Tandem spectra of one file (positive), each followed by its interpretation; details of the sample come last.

{"spectrum": "S1", "z": "1+", "parent_mz": 400.3770, "mass": [300.3262, 311.3159, 312.1950, 370.4489, 382.3759, 383.3512], "int": [3, 100, 3, 3, 16, 18], "annotation": ["", "", "", "", "", "C24H47O3+ (NH3 lost)"]}
Annotation: Ion formula C24H50NO3+; adduct and structure open. Estimated probability 0.95. Retention 1647 s.

{"spectrum": "S2", "z": "1+", "parent_mz": 363.2500, "mass": [95.0852, 97.1010, 107.0849, 109.0641, 109.1009, 111.1165, 121.1007, 123.0798, 123.1163, 135.0798, 135.1165, 137.0954, 137.1320, 139.1115, 149.0227, 149.0592, 149.1321, 151.1113, 151.1473, 153.0906, 165.1627, 167.0336, 177.1261, 181.1225, 191.1781, 195.1364, 209.1525, 219.1728, 236.1624, 237.1843, 293.2447, 305.2825, 307.1073, 321.3136, 345.2845, 345.3141], "int": [12, 10, 4, 6, 26, 11, 11, 7, 22, 6, 7, 11, 10, 4, 100, 5, 6, 5, 7, 7, 6, 4, 6, 4, 5, 6, 8, 6, 5, 7, 4, 8, 6, 5, 10, 16], "annotation": ["C7H11+", "C7H13+", "C8H11+", "C7H9O+", "C8H13+", "C8H15+", "C9H13+", "C8H11O+", "C9H15+", "C9H11O+", "C10H15+", "C9H13O+", "C10H17+", "C9H15O+", "C8H5O3+", "C9H9O2+", "C11H17+", "C10H15O+", "C11H19+", "C9H13O2+", "C12H21+ (C10H14O4 lost)", "C8H7O4+ (C14H28 lost)", "C12H17O+ (C10H18O3 lost)", "C11H17O2+ (C11H18O2 lost)", "C14H23+ (C8H12O4 lost)", "C12H19O2+ (C10H16O2 lost)", "C13H21O2+ (C9H14O2 lost)", "C15H23O+ (C7H12O3 lost)", "", "C15H25O2+ (C7H10O2 lost)", "C19H33O2+ (C3H2O2 lost)", "", "", "", "", ""]}
Annotation: Likely formula C22H34O4 ([M+H]+, ion C22H35O4+). Likely class: Benzene and substituted derivatives. Estimated probability 0.93. Retention 1654 s.

{"spectrum": "S3", "z": "1+", "parent_mz": 209.1500, "mass": [91.0539, 93.0696, 95.0853, 97.0646, 105.0695, 107.0853, 109.0645, 109.1008, 111.0802, 119.0851, 121.1009, 123.0803, 125.0957, 127.0752, 131.0852, 133.1008, 135.0798, 135.1165, 145.1009, 147.1164, 149.0227, 149.0952, 149.1320, 151.1226, 152.1065, 153.0904, 163.1110, 163.1475, 165.1271, 166.1221, 167.1051, 173.1318, 191.1424, 191.1790, 192.1488, 209.1525], "int": [1, 3, 11, 2, 1, 6, 1, 4, 1, 1, 2, 1, 1, 1, 2, 2, 2, 1, 1, 3, 1, 1, 7, 1, 5, 1, 1, 6, 1, 1, 1, 13, 13, 2, 1, 100], "annotation": ["", "C7H9+ (C6H12O2 lost)", "C7H11+ (C6H10O2 lost)", "C6H9O+ (C7H12O lost)", "C8H9+ (C5H12O2 lost)", "C8H11+ (C5H10O2 lost)", "C7H9O+ (C6H12O lost)", "C8H13+ (C5H8O2 lost)", "C7H11O+ (C6H10O lost)", "C9H11+ (C4H10O2 lost)", "C9H13+ (C4H8O2 lost)", "", "C8H13O+ (C5H8O lost)", "C7H11O2+ (C6H10 lost)", "C10H11+ (C3H10O2 lost)", "C10H13+ (C3H8O2 lost)", "C9H11O+ (C4H10O lost)", "C10H15+ (C3H6O2 lost)", "C11H13+ (C2H8O2 lost)", "C11H15+ (C2H6O2 lost)", "", "C10H13O+ (C3H8O lost)", "C11H17+ (C2H4O2 lost)", "", "", "C9H13O2+ (C4H8 lost)", "", "C12H19+ (CH2O2 lost)", "C11H17O+ (C2H4O lost)", "", "", "C13H17+ (2 H2O lost)", "C13H19O+ (H2O lost)", "", "", "C13H21O2+ (precursor)"]}
Annotation: Ion formula C13H21O2+; adduct and structure open. Estimated probability 0.92. Retention 1671 s.

{"spectrum": "S4", "z": "1+", "parent_mz": 314.3040, "mass": [97.1008, 111.1165, 125.1319, 142.1221, 156.1378, 170.1534, 184.1684, 198.1839, 212.2000, 226.2157, 268.2987, 283.2621, 296.2936, 314.3047], "int": [17, 11, 3, 4, 5, 5, 4, 4, 3, 4, 7, 100, 29, 77], "annotation": ["C7H13+", "C8H15+", "", "", "C9H18NO+ (C10H22O lost)", "C10H20NO+ (C9H20O lost)", "C11H22NO+ (C8H18O lost)", "", "", "C14H28NO+ (C5H12O lost)", "C18H38N+ (CH2O2 lost)", "C18H35O2+ (CH5N lost)", "C19H38NO+ (H2O lost)", "C19H40NO2+ (precursor)"]}
Annotation: Likely formula C19H39NO2 ([M+H]+, ion C19H40NO2+). Estimated probability 0.97. Retention 1693 s.

{"spectrum": "S5", "z": "1+", "parent_mz": 293.2827, "mass": [95.0853, 97.0646, 97.1009, 98.0963, 107.0853, 109.1009, 111.0802, 111.1166, 121.1009, 123.1165, 124.1117, 125.0957, 125.1323, 135.1165, 137.1321, 138.1273, 139.1113, 149.1320, 151.1477, 153.1276, 153.1378, 163.1477, 164.1428, 165.1636, 167.1424, 177.1632, 178.1584, 181.1583, 191.1786, 195.1736, 205.1942, 209.1889, 219.2094, 236.2117, 275.2729, 293.2821], "int": [19, 19, 17, 4, 14, 28, 11, 13, 16, 27, 5, 23, 4, 11, 12, 7, 11, 15, 7, 5, 6, 6, 9, 3, 13, 4, 3, 6, 13, 3, 4, 4, 3, 3, 9, 100], "annotation": ["C7H11+ (C13H26O lost)", "C6H9O+ (C14H28 lost)", "C7H13+ (C13H24O lost)", "", "C8H11+ (C12H26O lost)", "C8H13+ (C12H24O lost)", "C7H11O+ (C13H26 lost)", "C8H15+ (C12H22O lost)", "C9H13+ (C11H24O lost)", "C9H15+ (C11H22O lost)", "", "C8H13O+ (C12H24 lost)", "C9H17+ (C11H20O lost)", "C10H15+ (C10H22O lost)", "C10H17+ (C10H20O lost)", "", "C9H15O+ (C11H22 lost)", "C11H17+ (C9H20O lost)", "C11H19+ (C9H18O lost)", "C10H17O+ (C10H20 lost)", "", "C12H19+ (C8H18O lost)", "", "C12H21+ (C8H16O lost)", "C11H19O+ (C9H18 lost)", "C13H21+ (C7H16O lost)", "", "C12H21O+ (C8H16 lost)", "C14H23+ (C6H14O lost)", "C13H23O+ (C7H14 lost)", "C15H25+ (C5H12O lost)", "C14H25O+ (C6H12 lost)", "C16H27+ (C4H10O lost)", "", "C20H35+ (H2O lost)", "C20H37O+ (precursor)"]}
Annotation: Ion formula C20H37O+; adduct and structure open. Estimated probability 1.00. Retention 1706 s.

{"spectrum": "S6", "z": "1+", "parent_mz": 284.2938, "mass": [109.1330, 111.1216, 123.1286, 166.1360, 178.1858, 199.2102, 200.1879, 202.1094, 224.2208, 239.2370, 242.2016, 248.2205, 249.2894, 251.2916, 252.2238, 254.2045, 266.2585, 267.2322], "int": [4, 4, 3, 10, 4, 8, 6, 5, 12, 6, 4, 21, 7, 6, 6, 4, 100, 39], "annotation": ["", "", "", "", "", "", "", "", "", "C16H31O+ (C2H7N lost)", "", "", "", "", "", "", "", ""]}
Annotation: Ion formula C18H38NO+; adduct and structure open. Estimated probability 0.97. Retention 1723 s.

{"spectrum": "S7", "z": "1+", "parent_mz": 293.2825, "mass": [93.0697, 95.0853, 97.0645, 97.1009, 98.0961, 107.0853, 109.1009, 111.0801, 111.1165, 121.1008, 123.1165, 124.1115, 125.0956, 135.1163, 137.1319, 138.1272, 139.1111, 149.1320, 151.1477, 153.1289, 153.1377, 163.1476, 164.1431, 165.1631, 167.1426, 177.1632, 178.1588, 179.1788, 181.1584, 191.1788, 195.1741, 209.1897, 223.2054, 236.2122, 237.2204, 275.2729], "int": [14, 70, 73, 55, 20, 47, 100, 52, 37, 58, 76, 13, 88, 33, 38, 25, 40, 48, 21, 22, 31, 20, 29, 22, 38, 11, 13, 11, 33, 39, 15, 13, 13, 12, 10, 27], "annotation": ["C7H9+", "C7H11+ (C13H26O lost)", "C6H9O+ (C14H28 lost)", "C7H13+ (C13H24O lost)", "", "C8H11+ (C12H26O lost)", "C8H13+ (C12H24O lost)", "C7H11O+ (C13H26 lost)", "C8H15+ (C12H22O lost)", "C9H13+ (C11H24O lost)", "C9H15+ (C11H22O lost)", "", "C8H13O+ (C12H24 lost)", "C10H15+ (C10H22O lost)", "C10H17+ (C10H20O lost)", "", "C9H15O+ (C11H22 lost)", "C11H17+ (C9H20O lost)", "C11H19+ (C9H18O lost)", "", "", "C12H19+ (C8H18O lost)", "", "C12H21+ (C8H16O lost)", "C11H19O+ (C9H18 lost)", "C13H21+ (C7H16O lost)", "", "C13H23+ (C7H14O lost)", "C12H21O+ (C8H16 lost)", "C14H23+ (C6H14O lost)", "C13H23O+ (C7H14 lost)", "C14H25O+ (C6H12 lost)", "C15H27O+ (C5H10 lost)", "", "C16H29O+ (C4H8 lost)", "C20H35+ (H2O lost)"]}
Annotation: Ion formula C20H37O+; adduct and structure open. Estimated probability 1.00. Retention 1768 s.

{"spectrum": "S8", "z": "1+", "parent_mz": 399.3239, "mass": [95.0853, 99.0803, 149.0956, 155.1426, 175.1113, 183.1738, 184.1772, 193.1948, 199.0725, 215.1059, 239.2362, 259.0956, 269.1896, 287.1271, 300.3254, 313.2515, 315.1581, 315.2673, 343.1892, 353.3195, 363.3036, 371.2209, 381.3144, 399.3250], "int": [3, 22, 18, 4, 9, 49, 7, 3, 5, 5, 3, 4, 3, 3, 3, 4, 9, 4, 5, 5, 3, 8, 85, 100], "annotation": ["C7H11+", "C6H11O+", "C10H13O+", "C10H19O+", "C12H15O+", "C12H23O+", "", "", "", "C14H15O2+ (C13H28 lost)", "", "", "", "", "", "C22H33O+ (C5H10O lost)", "", "C22H35O+ (C5H8O lost)", "", "C26H41+ (CH2O2 lost)", "", "", "C27H41O+ (H2O lost)", "C27H43O2+ (precursor)"]}
Annotation: Best ion formula, uncertain: C27H43O2+. Estimated probability 0.80. Retention 1781 s.

{"spectrum": "S9", "z": "1+", "parent_mz": 247.2429, "mass": [93.0698, 95.0854, 97.1010, 107.0854, 109.1010, 111.1166, 121.1009, 123.1165, 135.0800, 135.1166, 137.1322, 149.0593, 149.0951, 149.1322, 151.1478, 163.1111, 163.1477, 165.1633, 177.0910, 177.1633, 179.1793, 187.1209, 190.1586, 191.1065, 191.1789, 201.1272, 205.1945, 219.2100, 229.1583, 247.2413], "int": [3, 5, 1, 5, 4, 1, 11, 3, 1, 14, 2, 1, 1, 12, 2, 1, 11, 2, 1, 9, 1, 1, 1, 2, 6, 1, 2, 1, 1, 100], "annotation": ["C7H9+ (C11H22 lost)", "C7H11+ (C11H20 lost)", "C7H13+ (C11H18 lost)", "C8H11+ (C10H20 lost)", "C8H13+ (C10H18 lost)", "C8H15+ (C10H16 lost)", "C9H13+ (C9H18 lost)", "C9H15+ (C9H16 lost)", "", "C10H15+ (C8H16 lost)", "C10H17+ (C8H14 lost)", "", "", "C11H17+ (C7H14 lost)", "C11H19+ (C7H12 lost)", "", "C12H19+ (C6H12 lost)", "C12H21+ (C6H10 lost)", "", "C13H21+ (C5H10 lost)", "C13H23+ (C5H8 lost)", "", "", "", "C14H23+ (C4H8 lost)", "", "C15H25+ (C3H6 lost)", "", "", "C18H31+ (precursor)"]}
Annotation: Ion formula C18H31+; adduct and structure open. Estimated probability 1.00. Retention 1787 s.

{"spectrum": "S10", "z": "1+", "parent_mz": 309.3142, "mass": [95.0853, 97.1009, 99.0802, 109.1008, 111.1165, 113.0593, 113.0957, 121.1012, 123.0805, 123.1164, 125.0960, 125.1320, 127.1112, 137.0950, 137.1319, 141.1270, 151.1107, 151.1476, 155.1059, 155.1418, 165.1267, 165.1630, 179.1422, 179.1786, 193.1944, 197.1887, 207.1741, 207.2101, 235.2420, 251.2367, 263.2724, 267.2672, 273.2560, 291.2671, 291.3042, 309.3142], "int": [12, 8, 2, 17, 7, 1, 3, 1, 1, 18, 1, 2, 1, 1, 6, 2, 1, 5, 1, 1, 2, 4, 1, 2, 1, 2, 1, 2, 1, 1, 1, 1, 1, 4, 2, 100], "annotation": ["C7H11+", "C7H13+", "C6H11O+", "C8H13+", "C8H15+ (C13H26O lost)", "", "C7H13O+ (C14H28 lost)", "C9H13+ (C12H28O lost)", "", "C9H15+ (C12H26O lost)", "C8H13O+ (C13H28 lost)", "C9H17+ (C12H24O lost)", "C8H15O+ (C13H26 lost)", "", "C10H17+ (C11H24O lost)", "C9H17O+ (C12H24 lost)", "", "C11H19+ (C10H22O lost)", "", "C10H19O+ (C11H22 lost)", "", "C12H21+ (C9H20O lost)", "", "C13H23+ (C8H18O lost)", "C14H25+ (C7H16O lost)", "C13H25O+ (C8H16 lost)", "", "C15H27+ (C6H14O lost)", "C17H31+ (C4H10O lost)", "C17H31O+ (C4H10 lost)", "C19H35+ (C2H6O lost)", "C18H35O+ (C3H6 lost)", "", "", "C21H39+ (H2O lost)", "C21H41O+ (precursor)"]}
Annotation: Ion formula C21H41O+; adduct and structure open. Estimated probability 1.00. Retention 1808 s.

{"spectrum": "S11", "z": "1+", "parent_mz": 327.1941, "mass": [105.0332, 137.0229, 215.0695, 249.1476, 327.1944], "int": [6, 14, 51, 5, 100], "annotation": ["C7H5O+ benzoyl", "C7H5O3+ (C14H22 lost)", "C13H11O3+ (*Oc1ccc(C(=O)c2ccccc2)c(O)c1)", "C15H21O3+ (C6H6 lost)", "C21H27O3+ (precursor)"]}
Annotation: C21H26O3, seen as [M+H]+; assigned to Octabenzone, CCCCCCCCOc1ccc(C(=O)c2ccccc2)c(O)c1. Estimated probability 0.94. Retention 1813 s.
Chance of each structure for C21H26O3 [M+H]+: Octabenzone, CCCCCCCCOc1ccc(C(=O)c2ccccc2)c(O)c1 (94%); other (6%)

{"spectrum": "S12", "z": "1+", "parent_mz": 391.2821, "mass": [95.0852, 96.0806, 97.1010, 107.0850, 109.1008, 111.1166, 121.1010, 123.0803, 123.1164, 125.0957, 125.1318, 135.0798, 135.1163, 137.0955, 137.1317, 149.0228, 149.0592, 149.1316, 151.1478, 153.0904, 153.1271, 163.1109, 163.1474, 165.1631, 167.1062, 177.1626, 181.1217, 191.1786, 250.1792, 306.1802, 307.1845, 333.3140, 349.3437, 372.3253, 373.3199, 373.3514], "int": [58, 20, 61, 31, 100, 60, 59, 28, 98, 28, 22, 28, 37, 44, 63, 84, 45, 40, 33, 30, 19, 21, 37, 27, 21, 21, 30, 17, 19, 79, 48, 58, 19, 21, 27, 28], "annotation": ["C7H11+", "", "C7H13+", "C8H11+", "C8H13+", "C8H15+", "C9H13+", "C8H11O+", "C9H15+", "C8H13O+", "C9H17+", "C9H11O+", "C10H15+", "C9H13O+", "C10H17+", "C8H5O3+", "C9H9O2+", "C11H17+", "C11H19+", "C9H13O2+", "C10H17O+", "C11H15O+", "C12H19+", "C12H21+", "C10H15O2+", "C13H21+", "C11H17O2+", "C14H23+", "", "C18H26O4+•", "", "", "", "", "", ""]}
Annotation: Likely formula C24H38O4 ([M+H]+, ion C24H39O4+). Estimated probability 0.92. Retention 1883 s.

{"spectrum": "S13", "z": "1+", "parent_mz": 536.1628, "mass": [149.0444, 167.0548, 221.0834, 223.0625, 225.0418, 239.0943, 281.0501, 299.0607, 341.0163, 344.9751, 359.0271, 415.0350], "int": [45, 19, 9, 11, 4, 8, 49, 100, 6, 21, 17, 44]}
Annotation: No annotation. Retention 1886 s.

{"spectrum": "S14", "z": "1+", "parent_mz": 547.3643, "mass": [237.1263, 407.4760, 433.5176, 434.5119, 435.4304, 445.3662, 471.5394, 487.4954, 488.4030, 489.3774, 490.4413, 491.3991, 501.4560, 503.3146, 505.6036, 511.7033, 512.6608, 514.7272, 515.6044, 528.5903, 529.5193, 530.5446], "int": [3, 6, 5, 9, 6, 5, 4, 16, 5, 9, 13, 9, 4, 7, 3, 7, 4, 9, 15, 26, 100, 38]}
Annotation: Not annotated. Retention 1984 s.

{"spectrum": "S15", "z": "1+", "parent_mz": 385.2363, "mass": [189.0902, 217.1216, 255.1005, 270.3148, 283.1686, 311.1633, 311.2354, 323.3297, 329.1735, 339.2311, 366.3396, 367.2260, 367.3336, 385.2363], "int": [4, 20, 3, 3, 37, 14, 1, 2, 6, 25, 1, 29, 2, 100], "annotation": ["C12H13O2+ (C12H20O2 lost)", "C14H17O2+ (C10H16O2 lost)", "C16H15O3+ (C8H18O lost)", "", "C19H23O2+ (C5H10O2 lost)", "C20H23O3+ (C4H10O lost)", "", "", "C20H25O4+ (C4H8 lost)", "C23H31O2+ (CH2O2 lost)", "", "C24H31O3+ (H2O lost)", "", "C24H33O4+ (precursor)"]}
Annotation: Ion formula C24H33O4+; adduct and structure open. Estimated probability 1.00. Retention 2079 s.

{"spectrum": "S16", "z": "1+", "parent_mz": 425.3036, "mass": [140.1065, 269.1524, 299.2359, 313.1793, 341.2462, 369.2414, 407.2932, 425.3037], "int": [2, 3, 74, 3, 4, 52, 12, 100], "annotation": ["", "", "C21H31O+ (C7H10O2 lost)", "C20H25O3+ (C8H16 lost)", "C23H33O2+ (C5H8O lost)", "C24H33O3+ (C4H8 lost)", "C28H39O2+ (H2O lost)", "C28H41O3+ (precursor)"]}
Annotation: Ion formula C28H41O3+; adduct and structure open. Estimated probability 0.94. Retention 2247 s.

{"spectrum": "S17", "z": "1+", "parent_mz": 365.3398, "mass": [95.0853, 97.1010, 109.0646, 109.1009, 111.0801, 111.1166, 113.0594, 121.1009, 123.0802, 123.1165, 125.0957, 127.0750, 137.0956, 137.1321, 141.0906, 149.1319, 151.1114, 151.1477, 155.1062, 165.1268, 165.1632, 169.1220, 179.1425, 179.1790, 183.1374, 193.1581, 193.1945, 197.1528, 207.1737, 211.1684, 221.1893, 225.1840, 263.2362, 319.3350, 347.3297, 365.3398], "int": [46, 25, 13, 65, 12, 22, 100, 10, 30, 69, 10, 31, 34, 60, 23, 9, 23, 50, 35, 19, 26, 18, 22, 17, 15, 13, 13, 17, 10, 10, 12, 11, 11, 16, 24, 32], "annotation": ["C7H11+", "C7H13+", "C7H9O+", "C8H13+", "C7H11O+", "C8H15+", "C6H9O2+", "C9H13+", "C8H11O+", "C9H15+", "C8H13O+", "C7H11O2+", "C9H13O+", "C10H17+", "C8H13O2+", "C11H17+", "C10H15O+", "C11H19+", "C9H15O2+", "C11H17O+", "C12H21+", "C10H17O2+ (C14H28 lost)", "C12H19O+ (C12H26O lost)", "C13H23+ (C11H22O2 lost)", "C11H19O2+ (C13H26 lost)", "C13H21O+ (C11H24O lost)", "C14H25+ (C10H20O2 lost)", "C12H21O2+ (C12H24 lost)", "C14H23O+ (C10H22O lost)", "C13H23O2+ (C11H22 lost)", "C15H25O+ (C9H20O lost)", "C14H25O2+ (C10H20 lost)", "C18H31O+ (C6H14O lost)", "C23H43+ (CH2O2 lost)", "C24H43O+ (H2O lost)", "C24H45O2+ (precursor)"]}
Annotation: Ion formula C24H45O2+; adduct and structure open. Estimated probability 0.96. Retention 2315 s.

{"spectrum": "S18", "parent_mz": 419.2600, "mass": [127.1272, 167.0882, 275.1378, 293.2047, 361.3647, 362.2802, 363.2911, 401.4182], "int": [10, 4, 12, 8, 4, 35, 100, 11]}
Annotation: No confident match or formula. Retention 2357 s.

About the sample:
Source: Homo sapiens
Mass spectrometer: LTQ Orbitrap Velos
Preparation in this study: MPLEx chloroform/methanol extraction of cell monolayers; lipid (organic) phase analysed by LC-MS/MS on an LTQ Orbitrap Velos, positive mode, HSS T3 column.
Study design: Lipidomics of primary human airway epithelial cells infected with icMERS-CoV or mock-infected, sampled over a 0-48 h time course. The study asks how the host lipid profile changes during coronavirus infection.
Sample: time: 36 h; treatment: mock infection; method: lipidomics LC-MS/MS positive mode, HSS T3 column, LTQ Orbitrap Velos; material: primary human airway epithelial cells
Data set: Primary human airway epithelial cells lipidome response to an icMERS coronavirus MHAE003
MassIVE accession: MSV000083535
